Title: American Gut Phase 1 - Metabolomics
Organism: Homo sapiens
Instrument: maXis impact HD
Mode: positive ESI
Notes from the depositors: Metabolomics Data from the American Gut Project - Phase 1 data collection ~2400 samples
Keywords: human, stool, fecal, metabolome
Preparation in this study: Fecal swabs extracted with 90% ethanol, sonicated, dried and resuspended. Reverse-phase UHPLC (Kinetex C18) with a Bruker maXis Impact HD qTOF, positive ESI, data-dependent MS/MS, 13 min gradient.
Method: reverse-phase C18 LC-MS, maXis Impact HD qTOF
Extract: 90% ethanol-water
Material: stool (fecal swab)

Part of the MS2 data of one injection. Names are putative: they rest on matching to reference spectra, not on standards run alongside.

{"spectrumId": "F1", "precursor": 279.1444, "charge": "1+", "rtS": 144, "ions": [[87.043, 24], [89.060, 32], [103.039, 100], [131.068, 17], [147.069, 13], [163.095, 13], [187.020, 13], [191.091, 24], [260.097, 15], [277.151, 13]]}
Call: The ion is C12H23O7+.
Peak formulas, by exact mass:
191.091 C8H15O5+ (C4H8O2 lost)
103.039 C4H7O3+
89.060 C4H9O2+
87.043 C4H7O2+

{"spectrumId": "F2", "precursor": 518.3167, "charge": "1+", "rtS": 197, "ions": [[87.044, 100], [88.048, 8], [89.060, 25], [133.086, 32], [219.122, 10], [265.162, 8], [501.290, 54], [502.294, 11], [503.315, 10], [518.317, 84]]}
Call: Ion C22H48NO12+, likely [M+NH4]+ of C22H44O12; structure open.
Ranked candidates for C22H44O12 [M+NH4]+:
CC(=O)OCCOCCOCCOCCOCCOCCOCCOCCOCCOCCO (in silico) (11%)
COC(=O)CCOCCOCCOCCOCCOCCOCCOCCOCCOCCO (8%)
something else (81%)
Peak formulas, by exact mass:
518.317 C22H48NO12+ precursor
501.290 C22H45O12+ (NH3 lost)
219.122 C10H19O5+
89.060 C4H9O2+
87.044 C4H7O2+

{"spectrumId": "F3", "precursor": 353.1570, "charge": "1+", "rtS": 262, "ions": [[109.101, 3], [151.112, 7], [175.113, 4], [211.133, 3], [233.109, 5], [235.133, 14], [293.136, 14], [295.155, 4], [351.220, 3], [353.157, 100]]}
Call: The ion is C16H26NaO7+.
Peak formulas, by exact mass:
353.157 C16H26NaO7+ precursor
295.155 C16H23O5+ (H3NaO2 lost)
293.136 C14H22NaO5+ (C2H4O2 lost)
235.133 C14H19O3+
211.133 C12H19O3+
151.112 C10H15O+
109.101 C8H13+

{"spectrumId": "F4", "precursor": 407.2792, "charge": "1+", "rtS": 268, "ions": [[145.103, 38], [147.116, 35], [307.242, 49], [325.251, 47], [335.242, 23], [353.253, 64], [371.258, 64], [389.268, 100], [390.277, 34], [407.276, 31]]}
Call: The ion is C24H39O5+. Class: Steroids and steroid derivatives.
Ranked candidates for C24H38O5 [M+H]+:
3-alpha-7-beta-12-keto, CC(CCC(=O)O)C1CCC2C3C(O)CC4CC(O)CCC4(C)C3CC(=O)C12C (10%)
3alpha,12beta-Dihydroxy-11-oxo-5beta-cholan-24-oic Acid, CC(CCC(=O)O)C1CCC2C3CCC4CC(O)CCC4(C)C3C(=O)C(O)C12C (8%)
3alpha,9alpha-Dihydroxy-11-oxo-5beta-cholan-24-oic Acid, CC(CCC(=O)O)C1CCC2C3CCC4CC(O)CCC4(C)C3(O)C(=O)CC12C (4%)
CC1CCC(=O)OC2CC3C4C(O)CC5CC(O)CCC5(C)C4CC(O)C3(C)C12 (3%)
something else (75%)
Peak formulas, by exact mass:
407.276 C24H39O5+ precursor
390.277 C24H38O4+•
389.268 C24H37O4+ (H2O lost)
371.258 C24H35O3+ (2 H2O lost)
325.251 C23H33O+ (CH6O4 lost)
307.242 C23H31+
147.116 C11H15+

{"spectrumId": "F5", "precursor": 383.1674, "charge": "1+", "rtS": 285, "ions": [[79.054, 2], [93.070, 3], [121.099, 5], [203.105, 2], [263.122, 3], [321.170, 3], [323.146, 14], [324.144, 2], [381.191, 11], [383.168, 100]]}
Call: Ion C17H28NaO8+, likely [M+Na]+ of C17H28O8; structure open. Class: Carboxylic acids and derivatives.
Ranked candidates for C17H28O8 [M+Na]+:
4,6,8-triacetyloxynonan-2-yl acetate, CC(=O)OC(C)CC(CC(CC(C)OC(C)=O)OC(C)=O)OC(C)=O (30%)
[5-acetyloxy-3,3-bis(2-acetyloxyethyl)pentyl] acetate, CC(=O)OCCC(CCOC(C)=O)(CCOC(C)=O)CCOC(C)=O (20%)
[(2R,3R,4R,5S)-3,4,5-triacetyloxynonan-2-yl] acetate, CCCCC(OC(C)=O)C(OC(C)=O)C(OC(C)=O)C(C)OC(C)=O (7%)
[(2S,3S,4R)-2,3,4-triacetyloxynonyl] acetate, CCCCCC(OC(C)=O)C(OC(C)=O)C(COC(C)=O)OC(C)=O (4%)
something else (39%)
Peak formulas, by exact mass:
383.168 C17H28NaO8+ precursor
323.146 C15H24NaO6+ (C2H4O2 lost)
203.105 C11H16NaO2+
93.070 C7H9+
79.054 C6H7+

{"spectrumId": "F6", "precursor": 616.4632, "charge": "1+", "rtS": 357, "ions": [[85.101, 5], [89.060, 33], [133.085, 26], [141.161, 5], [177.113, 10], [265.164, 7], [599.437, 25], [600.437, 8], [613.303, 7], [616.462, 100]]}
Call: Ion C30H66NO11+, likely [M+NH4]+ of C30H62O11; structure open. Class: Organooxygen compounds.
Ranked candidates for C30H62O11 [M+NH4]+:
CCCCCCCCCCOCCOCCOCCOCCOCCOCCOCCOCCOCCOCCO (46%)
something else (54%)
Peak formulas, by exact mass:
616.462 C30H66NO11+ precursor
599.437 C30H63O11+ (NH3 lost)
265.164 C12H25O6+
89.060 C4H9O2+
85.101 C6H13+

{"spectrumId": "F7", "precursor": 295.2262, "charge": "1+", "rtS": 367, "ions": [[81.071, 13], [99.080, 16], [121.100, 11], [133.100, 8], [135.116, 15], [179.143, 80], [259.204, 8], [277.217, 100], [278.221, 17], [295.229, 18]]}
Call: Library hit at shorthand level: FA 18:3;O | C18H30O3 | [M+H]+. Only the carbons, unsaturation and extra oxygens of the chain are known. (fatty acid).
Peak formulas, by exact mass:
295.229 C18H31O3+ precursor
277.217 C18H29O2+ (H2O lost)
259.204 C18H27O+ (2 H2O lost)
179.143 C12H19O+
135.116 C10H15+
121.100 C9H13+
99.080 C6H11O+

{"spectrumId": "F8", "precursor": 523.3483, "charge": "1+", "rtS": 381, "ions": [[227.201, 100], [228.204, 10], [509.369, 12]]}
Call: Ion C26H51O10+, likely [M+H]+ of C26H50O10; structure open. Class: Fatty Acyls.
Ranked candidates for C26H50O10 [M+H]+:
polysorbate 20, CCCCCCCCCCCC(=O)OCCOCC(OCCO)C1OCC(OCCO)C1OCCO (36%)
CCCCCCCCCCCC(=O)OCCOCCOCCOCCOCCOCCOCC(=O)O (19%)
something else (45%)
Peak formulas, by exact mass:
227.201 C14H27O2+

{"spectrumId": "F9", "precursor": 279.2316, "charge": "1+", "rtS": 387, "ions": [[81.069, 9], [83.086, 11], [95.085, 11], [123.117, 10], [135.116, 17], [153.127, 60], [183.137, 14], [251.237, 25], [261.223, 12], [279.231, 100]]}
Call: The ion is C18H31O2+.
Peak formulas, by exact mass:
279.231 C18H31O2+ precursor
251.237 C17H31O+ (CO lost)
183.137 C11H19O2+ (C7H12 lost)
153.127 C10H17O+
135.116 C10H15+
123.117 C9H15+
95.085 C7H11+
83.086 C6H11+
81.069 C6H9+
